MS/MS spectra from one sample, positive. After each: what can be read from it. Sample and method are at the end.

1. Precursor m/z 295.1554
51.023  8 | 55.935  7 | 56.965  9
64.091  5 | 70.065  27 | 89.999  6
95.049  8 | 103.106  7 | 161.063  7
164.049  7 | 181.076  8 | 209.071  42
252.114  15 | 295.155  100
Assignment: Likely formula C17H18N4O ([M+H]+, ion C17H19N4O+). RT = 2.4 min.
Candidates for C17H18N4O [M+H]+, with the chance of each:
  0.15 6-piperazin-1-yl-11H-benzo[b][1,4]benzodiazepin-3-ol, Oc1ccc2c(c1)N=C(N1CCNCC1)c1ccccc1N2
  0.07 O=C1CC=CC2=C1C(N1CCNCC1)=Nc1ccccc1N2
  0.03 6-piperazin-1-yl-11H-benzo[b][1,4]benzodiazepin-2-ol, Oc1ccc2c(c1)Nc1ccccc1C(N1CCNCC1)=N2 (in silico)
  0.75 none of these
Peak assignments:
  51.023 C4H3+
  70.065 C4H8N+
  95.049 C6H7O+
  181.076 C12H9N2+
  209.071 C13H9N2O+
  252.114 C15H14N3O+
  295.155 C17H19N4O+ (precursor)

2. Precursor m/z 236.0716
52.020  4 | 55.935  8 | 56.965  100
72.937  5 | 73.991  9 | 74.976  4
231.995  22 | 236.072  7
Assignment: No annotation. RT = 8.1 min

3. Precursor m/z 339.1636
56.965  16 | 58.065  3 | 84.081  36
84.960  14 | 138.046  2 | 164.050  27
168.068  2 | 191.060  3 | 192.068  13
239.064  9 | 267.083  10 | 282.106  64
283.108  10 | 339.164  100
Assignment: Likely formula C19H22N4S ([M+H]+, ion C19H23N4S+). RT = 6.5 min.
Candidates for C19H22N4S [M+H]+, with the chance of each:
  0.09 CSc1ccc2c(c1)N=C(N1CCN(C)CC1)c1ccccc1N2
  0.08 CSc1ccc2c(c1)C(N1CCN(C)CC1)=Nc1ccccc1N2 (in silico)
  0.83 none of these
Peak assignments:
  58.065 C3H8N+
  84.081 C5H10N+
  191.060 C13H7N2+
  192.068 C13H8N2+•
  239.064 C14H11N2S+
  267.083 C15H13N3S+•
  282.106 C16H16N3S+
  339.164 C19H23N4S+ (precursor)

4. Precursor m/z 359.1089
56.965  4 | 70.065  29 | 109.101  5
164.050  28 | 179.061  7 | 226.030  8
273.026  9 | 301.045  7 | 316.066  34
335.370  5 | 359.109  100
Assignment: Likely formula C18H19ClN4S ([M+H]+, ion C18H20ClN4S+). Class: Benzodiazepines. RT = 8.5 min.
Peak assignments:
  70.065 C4H8N+
  109.101 C8H13+
  226.030 C13H7ClN2+•
  273.026 C14H10ClN2S+
  316.066 C16H15ClN3S+
  359.109 C18H20ClN4S+ (precursor)

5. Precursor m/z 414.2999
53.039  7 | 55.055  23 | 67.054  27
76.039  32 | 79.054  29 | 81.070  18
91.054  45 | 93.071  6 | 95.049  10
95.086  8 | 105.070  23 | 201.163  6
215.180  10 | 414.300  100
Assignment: [M+H-2H2O]+ of C26H43NO5: Glycoursodeoxycholic acid, CC(CCC(=O)NCC(=O)O)C1CCC2C3C(O)CC4CC(O)CCC4(C)C3CCC12C, or an isomer much like it. RT = 9.0 min.
Candidates, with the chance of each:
  0.15 Glycoursodeoxycholic acid, CC(CCC(=O)NCC(=O)O)C1CCC2C3C(O)CC4CC(O)CCC4(C)C3CCC12C as [M+H-2H2O]+
  0.07 glycodeoxycholic acid, CC(CCC(=O)NCC(=O)O)C1CCC2C3CCC4CC(O)CCC4(C)C3CC(O)C12C as [M+H-2H2O]+
  0.07 Glycohyodeoxycholic acid, CC(CCC(=O)NCC(=O)O)C1CCC2C3CC(O)C4CC(O)CCC4(C)C3CCC12C as [M+H-2H2O]+
  0.04 CC(CCC(=O)NCC(=O)O)C1CCC2C3CC=C4CC(O)CCC4(C)C3CCC12C as [M+H-H2O]+
  0.67 none of these
Peak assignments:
  53.039 C4H5+
  55.055 C4H7+
  67.054 C5H7+
  76.039 C2H6NO2+
  79.054 C6H7+
  81.070 C6H9+
  91.054 C7H7+
  93.071 C7H9+
  95.049 C6H7O+
  95.086 C7H11+
  105.070 C8H9+
  201.163 C15H21+
  215.180 C16H23+
  414.300 C26H40NO3+ (precursor)

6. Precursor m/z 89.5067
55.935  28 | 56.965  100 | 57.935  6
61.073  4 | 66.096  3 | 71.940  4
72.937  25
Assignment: No confident match or formula. RT = 8.7 min

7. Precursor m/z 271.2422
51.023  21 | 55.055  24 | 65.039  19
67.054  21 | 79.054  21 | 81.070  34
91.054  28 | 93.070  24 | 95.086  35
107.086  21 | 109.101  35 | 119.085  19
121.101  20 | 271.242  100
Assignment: The ion is C20H31+. RT = 10.3 min.
Peak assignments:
  51.023 C4H3+
  55.055 C4H7+
  65.039 C5H5+
  67.054 C5H7+
  79.054 C6H7+
  81.070 C6H9+
  91.054 C7H7+
  93.070 C7H9+
  95.086 C7H11+
  107.086 C8H11+
  109.101 C8H13+
  119.085 C9H11+
  121.101 C9H13+
  271.242 C20H31+ (precursor)

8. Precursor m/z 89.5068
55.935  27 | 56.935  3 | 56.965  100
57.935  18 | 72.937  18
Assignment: Not annotated. RT = 9.7 min

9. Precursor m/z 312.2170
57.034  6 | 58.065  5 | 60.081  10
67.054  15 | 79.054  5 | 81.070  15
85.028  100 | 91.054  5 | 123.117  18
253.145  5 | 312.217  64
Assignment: acylcarnitine; CAR 10:2; C17H29NO4; [M+H]+. RT = 7.9 min.
Peak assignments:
  57.034 C3H5O+
  58.065 C3H8N+
  60.081 C3H10N+
  67.054 C5H7+
  79.054 C6H7+
  81.070 C6H9+
  85.028 C4H5O2+
  91.054 C7H7+
  123.117 C9H15+
  253.145 C14H21O4+
  312.217 C17H30NO4+ (precursor)

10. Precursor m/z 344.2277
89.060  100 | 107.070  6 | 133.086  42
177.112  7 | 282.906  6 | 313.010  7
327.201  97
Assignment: [M+NH4]+ of C14H30O8: heptaethylene glycol, OCCOCCOCCOCCOCCOCCOCCO. Class: Organooxygen compounds. RT = 4.9 min.
Candidates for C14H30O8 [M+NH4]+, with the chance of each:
  0.94 heptaethylene glycol, OCCOCCOCCOCCOCCOCCOCCO
  0.06 none of these
Peak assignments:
  89.060 C4H9O2+ from *CCOCCO
  107.070 C4H11O3+ from *OCCOCCO
  133.086 C6H13O3+ from *CCOCCOCCO
  177.112 C8H17O4+ from *CCOCCOCCOCCO
  327.201 C14H31O8+

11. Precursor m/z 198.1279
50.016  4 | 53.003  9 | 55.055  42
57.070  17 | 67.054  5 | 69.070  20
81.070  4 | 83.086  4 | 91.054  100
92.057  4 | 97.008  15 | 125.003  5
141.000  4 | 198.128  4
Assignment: The ion is C14H16N+. RT = 6.5 min.
Peak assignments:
  55.055 C4H7+
  57.070 C4H9+
  67.054 C5H7+
  69.070 C5H9+
  91.054 C7H7+
  198.128 C14H16N+ (precursor)

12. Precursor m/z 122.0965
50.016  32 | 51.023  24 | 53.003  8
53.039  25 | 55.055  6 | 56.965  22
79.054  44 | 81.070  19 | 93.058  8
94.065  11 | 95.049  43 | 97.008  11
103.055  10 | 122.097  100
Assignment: The ion is C8H12N+. RT = 2.6 min.
Peak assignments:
  50.016 C4H2+•
  51.023 C4H3+
  53.039 C4H5+
  55.055 C4H7+
  79.054 C6H7+
  81.070 C6H9+
  93.058 C6H7N+•
  94.065 C6H8N+
  122.097 C8H12N+ (precursor)

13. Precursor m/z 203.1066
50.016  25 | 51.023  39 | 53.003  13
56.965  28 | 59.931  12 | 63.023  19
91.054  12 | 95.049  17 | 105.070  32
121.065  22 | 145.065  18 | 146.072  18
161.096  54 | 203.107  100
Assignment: The ion is C13H15O2+. RT = 10.3 min.
Peak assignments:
  50.016 C4H2+•
  51.023 C4H3+
  53.003 C3HO+
  63.023 C5H3+
  91.054 C7H7+
  95.049 C6H7O+
  105.070 C8H9+
  121.065 C8H9O+
  145.065 C10H9O+
  146.072 C10H10O+•
  161.096 C11H13O+
  203.107 C13H15O2+ (precursor)

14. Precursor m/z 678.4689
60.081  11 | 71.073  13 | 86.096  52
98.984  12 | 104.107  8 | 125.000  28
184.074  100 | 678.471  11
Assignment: The ion is C35H69NO9P+. Class: Glycerophospholipids. RT = 10.4 min.
Peak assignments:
  60.081 C3H10N+
  86.096 C5H12N+
  98.984 H4O4P+
  104.107 C5H14NO+
  125.000 C2H6O4P+
  184.074 C5H15NO4P+
  678.471 C35H69NO9P+ (precursor)

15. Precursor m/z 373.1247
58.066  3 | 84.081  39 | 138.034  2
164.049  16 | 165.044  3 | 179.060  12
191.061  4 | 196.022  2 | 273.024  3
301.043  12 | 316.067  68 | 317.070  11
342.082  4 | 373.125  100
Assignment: Likely formula C19H21ClN4S ([M+H]+, ion C19H22ClN4S+). RT = 8.9 min.
Peak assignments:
  58.066 C3H8N+
  84.081 C5H10N+
  179.060 C12H7N2+
  191.061 C13H7N2+
  273.024 C14H10ClN2S+
  301.043 C15H12ClN3S+•
  316.067 C16H15ClN3S+
  342.082 C18H17ClN3S+
  373.125 C19H22ClN4S+ (precursor)

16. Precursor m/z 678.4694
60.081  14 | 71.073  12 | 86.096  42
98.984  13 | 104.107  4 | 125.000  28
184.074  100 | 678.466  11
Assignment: The ion is C35H69NO9P+. RT = 9.8 min.
Peak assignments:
  60.081 C3H10N+
  86.096 C5H12N+
  98.984 H4O4P+
  125.000 C2H6O4P+
  184.074 C5H15NO4P+
  678.466 C35H69NO9P+ (precursor)

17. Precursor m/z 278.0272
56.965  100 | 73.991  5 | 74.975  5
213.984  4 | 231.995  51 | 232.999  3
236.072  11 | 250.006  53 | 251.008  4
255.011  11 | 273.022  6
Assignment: Unknown. RT = 7.5 min

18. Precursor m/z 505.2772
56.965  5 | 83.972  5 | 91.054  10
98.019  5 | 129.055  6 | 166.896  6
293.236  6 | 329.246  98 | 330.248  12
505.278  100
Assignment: Likely formula C26H42O8 ([M+Na]+, ion C26H42NaO8+). RT = 10.3 min.
Peak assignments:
  91.054 C7H7+
  129.055 C6H9O3+
  329.246 C20H34NaO2+
  505.278 C26H42NaO8+ (precursor)

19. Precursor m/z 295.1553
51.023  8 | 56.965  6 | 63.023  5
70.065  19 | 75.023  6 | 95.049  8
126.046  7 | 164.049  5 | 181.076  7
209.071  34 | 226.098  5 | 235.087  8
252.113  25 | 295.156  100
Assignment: Likely formula C17H18N4O ([M+H]+, ion C17H19N4O+). RT = 4.0 min.
Candidates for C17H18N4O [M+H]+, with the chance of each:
  0.15 6-piperazin-1-yl-11H-benzo[b][1,4]benzodiazepin-3-ol, Oc1ccc2c(c1)N=C(N1CCNCC1)c1ccccc1N2
  0.07 O=C1CC=CC2=C1C(N1CCNCC1)=Nc1ccccc1N2
  0.03 6-piperazin-1-yl-11H-benzo[b][1,4]benzodiazepin-2-ol, Oc1ccc2c(c1)Nc1ccccc1C(N1CCNCC1)=N2 (in silico)
  0.75 none of these
Peak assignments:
  51.023 C4H3+
  63.023 C5H3+
  70.065 C4H8N+
  95.049 C6H7O+
  126.046 C10H6+•
  181.076 C12H9N2+
  209.071 C13H9N2O+
  226.098 C13H12N3O+
  235.087 C15H11N2O+
  252.113 C15H14N3O+
  295.156 C17H19N4O+ (precursor)

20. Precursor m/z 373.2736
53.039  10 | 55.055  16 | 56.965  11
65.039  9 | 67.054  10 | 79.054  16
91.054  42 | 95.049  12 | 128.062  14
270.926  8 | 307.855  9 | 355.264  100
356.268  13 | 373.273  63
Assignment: The ion is C24H37O3+. RT = 9.9 min.
Peak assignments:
  53.039 C4H5+
  55.055 C4H7+
  65.039 C5H5+
  67.054 C5H7+
  79.054 C6H7+
  91.054 C7H7+
  95.049 C6H7O+
  128.062 C10H8+•
  355.264 C24H35O2+
  373.273 C24H37O3+ (precursor)

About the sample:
Organism or sample type: Homo sapiens
Mass spectrometer: Q Exactive
Sample: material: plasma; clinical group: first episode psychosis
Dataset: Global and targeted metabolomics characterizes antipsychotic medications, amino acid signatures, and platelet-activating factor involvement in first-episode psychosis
